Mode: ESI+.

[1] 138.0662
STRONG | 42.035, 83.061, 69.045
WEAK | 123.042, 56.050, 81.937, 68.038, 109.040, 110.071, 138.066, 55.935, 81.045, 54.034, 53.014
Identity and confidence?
C6H8N3O+; most likely C6H7N3O as [M+H]+. No structure assigned.
Peak assignments: 42.035: C2H4N+ (loss of C4H4N2O) | 56.050: C3H6N+ (loss of C3H2N2O) | 69.045: C3H5N2+ (loss of C3H3NO) | 81.045: C4H5N2+ (loss of C2H3NO) | 83.061: C4H7N2+ (loss of C2HNO) | 109.040: C5H5N2O+ (loss of CH3N) | 110.071: C5H8N3+ (loss of CO) | 123.042: C5H5N3O+• | 138.066: precursor

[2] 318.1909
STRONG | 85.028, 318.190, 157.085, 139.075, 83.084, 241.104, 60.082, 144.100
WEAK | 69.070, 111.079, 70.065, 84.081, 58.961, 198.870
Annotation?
Level 3: CAR 8:1;O2 | C15H27NO6 | [M+H]+. The places of the oxygens and of any double bond are not determined.
Peak assignments: 69.070: C5H9+ | 70.065: C4H8N+ | 84.081: C5H10N+ | 85.028: C4H5O2+ | 139.075: C8H11O2+ | 157.085: C8H13O3+ | 318.190: precursor

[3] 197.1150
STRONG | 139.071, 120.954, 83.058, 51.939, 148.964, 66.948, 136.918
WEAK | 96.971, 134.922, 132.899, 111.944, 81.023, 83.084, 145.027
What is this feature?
No confident match or formula.

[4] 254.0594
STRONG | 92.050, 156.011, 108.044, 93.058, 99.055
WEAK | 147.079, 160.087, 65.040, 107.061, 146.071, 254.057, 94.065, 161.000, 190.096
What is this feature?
C10H12N3O3S+; most likely C10H11N3O3S as [M+H]+. No structure assigned. Class: Benzene and substituted derivatives.
Peak assignments: 65.040: C5H5+ | 92.050: C6H6N+ | 93.058: C6H7N+• | 99.055: C4H7N2O+ | 107.061: C6H7N2+ | 108.044: C6H6NO+ | 146.071: C8H8N3+ | 147.079: C8H9N3+• | 156.011: C6H6NO2S+ (loss of C4H6N2O) | 160.087: C9H10N3+ (loss of CH2O3S) | 254.057: precursor

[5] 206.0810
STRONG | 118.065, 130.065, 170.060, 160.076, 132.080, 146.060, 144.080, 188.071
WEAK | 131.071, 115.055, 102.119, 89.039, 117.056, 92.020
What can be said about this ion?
Indolelactic acid, C11H11NO3, [M+H]+, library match (level 2). SMILES C(=O)(O)C(O)Cc1c[nH]c2ccccc12. Class: Organoheterocyclic compounds / Indoles and derivatives.
Peak assignments: 115.055: C9H7+ (loss of C2H5NO3) | 118.065: C8H8N+ (loss of C3H4O3) | 130.065: C9H8N+ indolylmethyl (quinolinium) | 132.080: C9H10N+ (loss of C2H2O3) | 144.080: C10H10N+ (loss of CH2O3) | 146.060: C9H8NO+ (loss of C2H4O2) | 160.076: C10H10NO+ (loss of CH2O2) | 170.060: C11H8NO+ (loss of 2 H2O) | 188.071: C11H10NO2+ (loss of H2O)

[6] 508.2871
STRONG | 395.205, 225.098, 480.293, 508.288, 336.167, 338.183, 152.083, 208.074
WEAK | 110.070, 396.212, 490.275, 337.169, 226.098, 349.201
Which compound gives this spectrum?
C23H38N7O6+; most likely C23H37N7O6 as [M+H]+. No structure assigned.
Peak assignments: 110.070: C5H8N3+ | 152.083: C9H12O2+• | 225.098: C9H13N4O3+ | 226.098: C13H12N3O+ | 336.167: C15H22N5O4+ | 338.183: C15H24N5O4+ | 480.293: C22H38N7O5+ (loss of CO) | 508.288: precursor

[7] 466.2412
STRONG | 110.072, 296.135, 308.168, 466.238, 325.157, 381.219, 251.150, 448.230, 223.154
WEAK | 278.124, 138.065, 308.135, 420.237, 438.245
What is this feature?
C20H32N7O6+; most likely C20H31N7O6 as [M+H]+. No structure assigned.
Peak assignments: 110.072: C5H8N3+ | 223.154: C10H23O5+ | 278.124: C12H16N5O3+ | 296.135: C12H18N5O4+ | 308.135: C13H18N5O4+ | 308.168: C9H22N7O5+ | 438.245: C19H32N7O5+ (loss of CO) | 448.230: C20H30N7O5+ (loss of H2O) | 466.238: precursor

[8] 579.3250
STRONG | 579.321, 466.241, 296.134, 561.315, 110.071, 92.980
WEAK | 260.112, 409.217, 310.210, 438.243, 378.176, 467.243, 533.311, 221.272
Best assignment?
Not annotated.

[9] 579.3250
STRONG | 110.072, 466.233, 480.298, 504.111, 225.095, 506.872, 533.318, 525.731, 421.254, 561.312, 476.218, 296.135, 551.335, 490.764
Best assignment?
No annotation.

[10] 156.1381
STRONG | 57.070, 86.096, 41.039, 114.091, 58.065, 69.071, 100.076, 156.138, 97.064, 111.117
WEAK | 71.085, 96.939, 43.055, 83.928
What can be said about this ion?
C9H18NO+; most likely C9H17NO as [M+H]+. No structure assigned.
Peak assignments: 41.039: C3H5+ | 43.055: C3H7+ | 57.070: C4H9+ (loss of C5H9NO) | 58.065: C3H8N+ (loss of C6H10O) | 71.085: C5H11+ (loss of C4H7NO) | 86.096: C5H12N+ (loss of C4H6O) | 97.064: C6H9O+ (loss of C3H9N) | 100.076: C5H10NO+ (loss of C4H8) | 111.117: C8H15+ (loss of CH3NO) | 114.091: C6H12NO+ (loss of C3H6) | 156.138: precursor

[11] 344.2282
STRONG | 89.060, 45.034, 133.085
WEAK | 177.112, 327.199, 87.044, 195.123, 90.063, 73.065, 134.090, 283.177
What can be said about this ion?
[M+NH4]+ of C14H30O8: heptaethylene glycol, OCCOCCOCCOCCOCCOCCOCCO. Class: Organooxygen compounds.
Peak assignments: 45.034: C2H5O+ | 89.060: C4H9O2+ | 133.085: C6H13O3+ | 177.112: C8H17O4+
Possible structures for C14H30O8 [M+NH4]+ (probability): heptaethylene glycol, OCCOCCOCCOCCOCCOCCOCCO 0.96 | something else 0.04

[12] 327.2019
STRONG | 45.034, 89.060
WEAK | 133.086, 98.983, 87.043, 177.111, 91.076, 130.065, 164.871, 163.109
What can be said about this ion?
[M+H]+ of C14H30O8: heptaethylene glycol, OCCOCCOCCOCCOCCOCCOCCO. Class: Organooxygen compounds.
Peak assignments: 45.034: C2H5O+ | 87.043: C4H7O2+ | 89.060: C4H9O2+ | 133.086: C6H13O3+
Possible structures for C14H30O8 [M+H]+ (probability): heptaethylene glycol, OCCOCCOCCOCCOCCOCCOCCO 0.92 | something else 0.08

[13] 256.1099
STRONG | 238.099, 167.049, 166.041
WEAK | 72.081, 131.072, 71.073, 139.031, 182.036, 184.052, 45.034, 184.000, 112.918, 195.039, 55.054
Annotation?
Formula C13H18ClNO2, ion [M+H]+. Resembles Radafaxine (C1(C)(C)COC(O)(c2cccc(Cl)c2)C(C)N1) but not peak for peak; possibly an isomer. Ambiguous: hydroxybupropion (CC(NC(C)(C)CO)C(=O)c1cccc(Cl)c1) fits too. Belongs to Oxazinanes.
Peak assignments: 55.054: C4H7+ | 72.081: C4H10N+ | 139.031: C8H8Cl+ | 166.041: C9H9ClN+ (loss of C4H10O2) | 167.049: C9H10ClN+• | 182.036: C9H9ClNO+ (loss of C4H10O) | 184.052: C9H11ClNO+ (loss of C4H8O) | 238.099: C13H17ClNO+ (loss of H2O)

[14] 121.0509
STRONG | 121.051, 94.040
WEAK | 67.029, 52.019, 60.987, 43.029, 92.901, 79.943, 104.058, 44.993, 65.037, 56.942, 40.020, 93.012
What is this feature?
Putatively Purine (C5H4N4, [M+H]+): c1ncc2nc[nH]c2n1. Belongs to Imidazopyrimidines.
Peak assignments: 52.019: C3H2N+ (loss of C2H3N3) | 67.029: C3H3N2+ (loss of C2H2N2) | 94.040: C4H4N3+ (loss of HCN) | 121.051: precursor

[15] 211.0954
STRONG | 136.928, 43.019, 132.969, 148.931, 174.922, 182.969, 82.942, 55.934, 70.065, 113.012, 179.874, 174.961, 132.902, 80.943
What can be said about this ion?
No annotation.

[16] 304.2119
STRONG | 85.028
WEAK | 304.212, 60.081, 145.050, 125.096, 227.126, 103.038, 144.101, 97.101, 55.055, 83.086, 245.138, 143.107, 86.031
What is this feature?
[M+H]+ of CAR 8:0;O, C15H29NO5 (rule-based lipid annotation). The places of the oxygens and of any double bond are not determined.
Peak assignments: 60.081: C3H10N+ | 85.028: C4H5O2+ | 103.038: C4H7O3+ | 125.096: C8H13O+ | 145.050: C6H9O4+ | 304.212: precursor

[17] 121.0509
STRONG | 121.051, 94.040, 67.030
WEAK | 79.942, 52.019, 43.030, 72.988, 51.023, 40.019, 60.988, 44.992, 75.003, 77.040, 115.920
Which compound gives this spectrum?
Putatively Purine (C5H4N4, [M+H]+): c1ncc2nc[nH]c2n1 Stereochemistry is not determined. Belongs to Organoheterocyclic compounds > Imidazopyrimidines.
Peak assignments: 52.019: C3H2N+ (loss of C2H3N3) | 67.030: C3H3N2+ (loss of C2H2N2) | 94.040: C4H4N3+ (loss of HCN) | 121.051: precursor

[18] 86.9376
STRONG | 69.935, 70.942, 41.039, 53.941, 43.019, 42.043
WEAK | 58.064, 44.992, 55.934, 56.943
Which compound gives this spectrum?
Unknown.

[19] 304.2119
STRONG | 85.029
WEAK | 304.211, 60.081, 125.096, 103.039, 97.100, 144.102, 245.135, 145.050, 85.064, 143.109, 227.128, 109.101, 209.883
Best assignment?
Lipid: CAR 8:0;O (C15H29NO5, [M+H]+).
Peak assignments: 60.081: C3H10N+ | 85.029: C4H5O2+ | 97.100: C7H13+ | 103.039: C4H7O3+ | 125.096: C8H13O+ | 144.102: C7H14NO2+ | 304.211: precursor

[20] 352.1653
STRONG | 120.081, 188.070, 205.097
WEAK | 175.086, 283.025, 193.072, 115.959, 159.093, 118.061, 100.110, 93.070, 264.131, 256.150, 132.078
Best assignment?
Tentative: H-phe-trp-oh (C20H21N3O3, [M+H]+), c1cccc(CC(N)C(=O)NC(Cc2c[nH]c3ccccc23)C(=O)O)c1, or a close isomer. Compound class: Organic acids and derivatives > Carboxylic acids and derivatives.
Peak assignments: 120.081: C8H10N+ | 175.086: C10H11N2O+ | 188.070: C11H10NO2+ | 205.097: C11H13N2O2+

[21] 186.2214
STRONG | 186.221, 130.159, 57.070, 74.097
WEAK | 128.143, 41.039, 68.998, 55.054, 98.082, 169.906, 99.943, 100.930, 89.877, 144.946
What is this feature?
The ion is C12H28N+. Class: Organonitrogen compounds.
Peak assignments: 41.039: C3H5+ | 55.054: C4H7+ | 57.070: C4H9+ | 74.097: C4H12N+ | 128.143: C8H18N+ (loss of C4H10) | 130.159: C8H20N+ (loss of C4H8) | 186.221: precursor

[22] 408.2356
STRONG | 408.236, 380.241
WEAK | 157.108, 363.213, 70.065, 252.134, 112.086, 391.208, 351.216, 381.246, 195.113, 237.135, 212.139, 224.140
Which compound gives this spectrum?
C18H30N7O4+; most likely C18H29N7O4 as [M+H]+. No structure assigned. Class: Carboxylic acids and derivatives.
Peak assignments: 70.065: C4H8N+ | 112.086: C5H10N3+ | 157.108: C6H13N4O+ | 195.113: C10H15N2O2+ | 212.139: C10H18N3O2+ | 237.135: C11H17N4O2+ | 252.134: C12H18N3O3+ | 363.213: C17H27N6O3+ (loss of CH3NO) | 380.241: C17H30N7O3+ (loss of CO) | 391.208: C18H27N6O4+ (loss of NH3) | 408.236: precursor
Possible structures for C18H29N7O4 [M+H]+ (probability): N=C(N)NCCCC1NC(=O)C2CCCN2C(=O)C2CCCN2C(=O)CNC1=O (in silico) 0.14 | N=C(N)NCCCC1NC(=O)CNC(=O)C2CCCN2C(=O)C2CCCN2C1=O (in silico) 0.05 | something else 0.81

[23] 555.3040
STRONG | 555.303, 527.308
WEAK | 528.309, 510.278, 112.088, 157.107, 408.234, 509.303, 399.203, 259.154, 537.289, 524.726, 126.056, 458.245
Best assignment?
C27H39N8O5+; most likely C27H38N8O5 as [M+H]+. No structure assigned. Class: Carboxylic acids and derivatives.
Peak assignments: 112.088: C5H10N3+ | 259.154: C13H23O5+ | 399.203: C21H27N4O4+ | 408.234: C18H30N7O4+ | 527.308: C26H39N8O4+ (loss of CO) | 555.303: precursor
Possible structures for C27H38N8O5 [M+H]+ (probability): N=C(N)NCCCC1NC(=O)C(Cc2ccccc2)NC(=O)CNC(=O)C2CCCN2C(=O)C2CCCN2C1=O (in silico) 0.07 | N=C(N)NCCCC1NC(=O)C2CCCN2C(=O)C(Cc2ccccc2)NC(=O)CNC(=O)C2CCCN2C1=O (in silico) 0.05 | N=C(N)NCCCC1NC(=O)C2CCCN2C(=O)CNC(=O)C2CCCN2C(=O)C(Cc2ccccc2)NC1=O (in silico) 0.03 | something else 0.85

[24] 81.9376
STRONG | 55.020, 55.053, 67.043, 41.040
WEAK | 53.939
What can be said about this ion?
No annotation.

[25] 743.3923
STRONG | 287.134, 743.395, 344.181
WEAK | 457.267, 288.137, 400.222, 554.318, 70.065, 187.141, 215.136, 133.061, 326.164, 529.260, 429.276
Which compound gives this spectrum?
C32H55N8O12+; most likely C32H54N8O12 as [M+H]+. No structure assigned. Class: Carboxylic acids and derivatives.
Peak assignments: 344.181: C15H26N3O6+ | 457.267: C22H33N8O3+ | 743.395: precursor

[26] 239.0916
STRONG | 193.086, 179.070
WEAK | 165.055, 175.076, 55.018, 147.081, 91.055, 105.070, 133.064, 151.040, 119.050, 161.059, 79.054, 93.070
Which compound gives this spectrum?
C12H15O5+; most likely C12H14O5 as [M+H]+. No structure assigned.
Peak assignments: 55.018: C3H3O+ | 91.055: C7H7+ | 105.070: C8H9+ | 119.050: C8H7O+ | 133.064: C9H9O+ | 147.081: C10H11O+ (loss of C2H4O4) | 151.040: C8H7O3+ (loss of C4H8O2) | 161.059: C10H9O2+ (loss of C2H6O3) | 165.055: C9H9O3+ (loss of C3H6O2) | 175.076: C11H11O2+ (loss of CH2O2 + H2O) | 179.070: C10H11O3+ (loss of C2H4O2) | 193.086: C11H13O3+ (loss of CH2O2)
Possible structures for C12H14O5 [M+H]+ (probability): 3-carboxy-4-methyl-5-propylene-2-furanpropanoic acid, CC=Cc1oc(CCC(=O)O)c(C(=O)O)c1C 0.40 | 3,4-dimethyl-5-carboxyethyl-2-furanacrylic acid, Cc1c(C=CC(=O)O)oc(CCC(=O)O)c1C 0.05 | something else 0.55

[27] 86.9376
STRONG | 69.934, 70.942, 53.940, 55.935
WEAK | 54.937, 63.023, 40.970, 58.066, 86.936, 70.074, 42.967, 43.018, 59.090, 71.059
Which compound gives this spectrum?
Unassigned.

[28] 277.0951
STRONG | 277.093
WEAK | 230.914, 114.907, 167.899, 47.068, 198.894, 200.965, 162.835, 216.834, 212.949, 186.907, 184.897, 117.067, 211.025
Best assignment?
No confident match or formula.

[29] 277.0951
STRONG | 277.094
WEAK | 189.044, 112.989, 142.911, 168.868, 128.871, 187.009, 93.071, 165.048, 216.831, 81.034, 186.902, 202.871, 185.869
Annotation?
No annotation.

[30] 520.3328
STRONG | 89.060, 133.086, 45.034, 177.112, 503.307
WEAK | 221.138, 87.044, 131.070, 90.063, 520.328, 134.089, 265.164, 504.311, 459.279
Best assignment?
[M+NH4]+ of C22H46O12: undecaethylene glycol, OCCOCCOCCOCCOCCOCCOCCOCCOCCOCCOCCO. Class: Organooxygen compounds.
Peak assignments: 45.034: C2H5O+ | 87.044: C4H7O2+ | 89.060: C4H9O2+ | 131.070: C6H11O3+ | 133.086: C6H13O3+ | 177.112: C8H17O4+ | 221.138: C10H21O5+ | 503.307: C22H47O12+ (loss of NH3) | 520.328: precursor
Possible structures for C22H46O12 [M+NH4]+ (probability): undecaethylene glycol, OCCOCCOCCOCCOCCOCCOCCOCCOCCOCCOCCO 0.94 | something else 0.06

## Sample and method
Organism or sample type: Homo sapiens
Acquired on: 6545 Q-TOF LC/MS
Dose: 05 uL injection
Study: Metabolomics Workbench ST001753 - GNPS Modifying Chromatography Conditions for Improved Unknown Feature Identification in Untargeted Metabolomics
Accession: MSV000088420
